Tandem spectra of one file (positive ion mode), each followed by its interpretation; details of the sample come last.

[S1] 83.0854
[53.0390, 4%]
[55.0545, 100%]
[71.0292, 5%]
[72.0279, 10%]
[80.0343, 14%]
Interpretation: Ion formula C6H11+; adduct and structure open. Retention time: 51 s.
Structure candidates for C6H12O [M+H-H2O]+, most likely first: 3-Hexen-1-ol, CCC=CCCO (0.23); 1-hexen-3-ol, C=CC(O)CCC (0.08); Cyclohexanol, OC1CCCCC1 (0.06); something else (0.63)
Annotated peaks: 53.0390 C4H5+ loss of C2H6; 55.0545 C4H7+ loss of C2H4

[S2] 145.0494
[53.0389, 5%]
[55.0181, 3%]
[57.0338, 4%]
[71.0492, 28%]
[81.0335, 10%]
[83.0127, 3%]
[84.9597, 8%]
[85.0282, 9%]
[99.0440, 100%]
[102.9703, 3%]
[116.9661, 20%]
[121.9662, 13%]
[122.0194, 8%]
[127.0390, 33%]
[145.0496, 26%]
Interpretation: Ion formula C6H9O4+; adduct and structure open. Retention time: 56 s.
Annotated peaks: 53.0389 C4H5+ loss of C2H4O4; 57.0338 C3H5O+ loss of C3H4O3; 71.0492 C4H7O+ loss of C2H2O3; 81.0335 C5H5O+ loss of CH2O2 + H2O; 85.0282 C4H5O2+ loss of C2H4O2; 99.0440 C5H7O2+ loss of CH2O2; 127.0390 C6H7O3+ loss of H2O; 145.0496 C6H9O4+ (precursor)

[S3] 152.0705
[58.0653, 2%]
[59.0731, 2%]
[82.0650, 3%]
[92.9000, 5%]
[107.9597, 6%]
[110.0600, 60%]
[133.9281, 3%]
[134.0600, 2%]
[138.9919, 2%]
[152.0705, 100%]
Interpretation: Ion formula C8H10NO2+; adduct and structure open. Retention time: 58 s.
Annotated peaks: 82.0650 C5H8N+ loss of C3H2O2; 110.0600 C6H8NO+ loss of C2H2O; 152.0705 C8H10NO2+ (precursor)

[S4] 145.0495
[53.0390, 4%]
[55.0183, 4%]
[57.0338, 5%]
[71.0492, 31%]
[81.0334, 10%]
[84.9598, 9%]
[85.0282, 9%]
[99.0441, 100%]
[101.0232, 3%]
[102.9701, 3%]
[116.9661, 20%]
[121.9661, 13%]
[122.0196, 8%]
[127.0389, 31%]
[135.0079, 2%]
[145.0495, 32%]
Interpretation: Ion formula C6H9O4+; adduct and structure open. Retention time: 62 s.
Annotated peaks: 53.0390 C4H5+ loss of C2H4O4; 57.0338 C3H5O+ loss of C3H4O3; 71.0492 C4H7O+ loss of C2H2O3; 81.0334 C5H5O+ loss of CH2O2 + H2O; 85.0282 C4H5O2+ loss of C2H4O2; 99.0441 C5H7O2+ loss of CH2O2; 127.0389 C6H7O3+ loss of H2O; 145.0495 C6H9O4+ (precursor)

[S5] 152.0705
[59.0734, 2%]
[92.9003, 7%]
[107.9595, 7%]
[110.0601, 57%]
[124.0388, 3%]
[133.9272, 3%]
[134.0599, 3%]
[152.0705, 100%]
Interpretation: Ion formula C8H10NO2+; adduct and structure open. Retention time: 64 s.
Annotated peaks: 110.0601 C6H8NO+ loss of C2H2O; 124.0388 C6H6NO2+ loss of C2H4; 134.0599 C8H8NO+ loss of H2O; 152.0705 C8H10NO2+ (precursor)

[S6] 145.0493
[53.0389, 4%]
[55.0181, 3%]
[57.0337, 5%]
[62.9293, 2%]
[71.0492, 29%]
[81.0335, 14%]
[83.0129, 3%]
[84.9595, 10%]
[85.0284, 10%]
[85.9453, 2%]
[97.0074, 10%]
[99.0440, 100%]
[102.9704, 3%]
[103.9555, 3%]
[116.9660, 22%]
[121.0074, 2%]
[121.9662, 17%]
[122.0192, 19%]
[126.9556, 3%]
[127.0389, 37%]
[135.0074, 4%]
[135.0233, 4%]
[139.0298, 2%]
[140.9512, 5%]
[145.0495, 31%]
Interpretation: Ion formula C6H9O4+; adduct and structure open. Retention time: 69 s.
Annotated peaks: 53.0389 C4H5+ loss of C2H4O4; 57.0337 C3H5O+ loss of C3H4O3; 71.0492 C4H7O+ loss of C2H2O3; 81.0335 C5H5O+ loss of CH2O2 + H2O; 85.0284 C4H5O2+ loss of C2H4O2; 99.0440 C5H7O2+ loss of CH2O2; 127.0389 C6H7O3+ loss of H2O; 145.0495 C6H9O4+ (precursor)

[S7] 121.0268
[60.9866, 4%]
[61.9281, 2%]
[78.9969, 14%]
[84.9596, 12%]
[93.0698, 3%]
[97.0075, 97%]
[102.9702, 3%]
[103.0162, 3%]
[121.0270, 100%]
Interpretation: No confident match or formula. Retention time: 71 s.

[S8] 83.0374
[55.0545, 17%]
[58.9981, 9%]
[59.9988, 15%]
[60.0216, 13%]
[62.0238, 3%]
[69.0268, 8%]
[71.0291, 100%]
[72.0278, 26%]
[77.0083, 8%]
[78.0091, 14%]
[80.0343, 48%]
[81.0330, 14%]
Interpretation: Unknown. Retention time: 71 s.

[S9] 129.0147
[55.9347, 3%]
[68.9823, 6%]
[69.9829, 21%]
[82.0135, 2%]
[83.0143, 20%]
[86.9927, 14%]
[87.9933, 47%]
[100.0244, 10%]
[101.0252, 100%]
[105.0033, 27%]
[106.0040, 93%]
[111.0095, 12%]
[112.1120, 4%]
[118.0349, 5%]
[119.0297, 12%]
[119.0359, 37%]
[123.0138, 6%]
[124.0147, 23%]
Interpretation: Unassigned. Retention time: 77 s.

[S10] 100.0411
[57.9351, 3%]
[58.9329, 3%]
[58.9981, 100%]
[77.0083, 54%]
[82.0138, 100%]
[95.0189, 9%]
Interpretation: No confident match or formula. Retention time: 78 s.

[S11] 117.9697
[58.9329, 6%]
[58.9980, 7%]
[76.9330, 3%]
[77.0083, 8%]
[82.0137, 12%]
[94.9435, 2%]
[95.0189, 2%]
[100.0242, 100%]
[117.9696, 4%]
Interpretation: No annotation. Retention time: 79 s.

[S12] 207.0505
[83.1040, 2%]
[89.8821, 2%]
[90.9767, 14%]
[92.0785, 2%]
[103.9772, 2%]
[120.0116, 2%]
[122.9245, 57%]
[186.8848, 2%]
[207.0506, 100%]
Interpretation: Unknown. Retention time: 84 s.

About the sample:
Species: Homo sapiens
This injection: material: vaginal fluid; method: LC-MS/MS positive, data-dependent MS2 setting IE1
Dataset: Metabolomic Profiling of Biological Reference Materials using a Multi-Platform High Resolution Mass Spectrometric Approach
Tags: Metabolomics, Biofluid
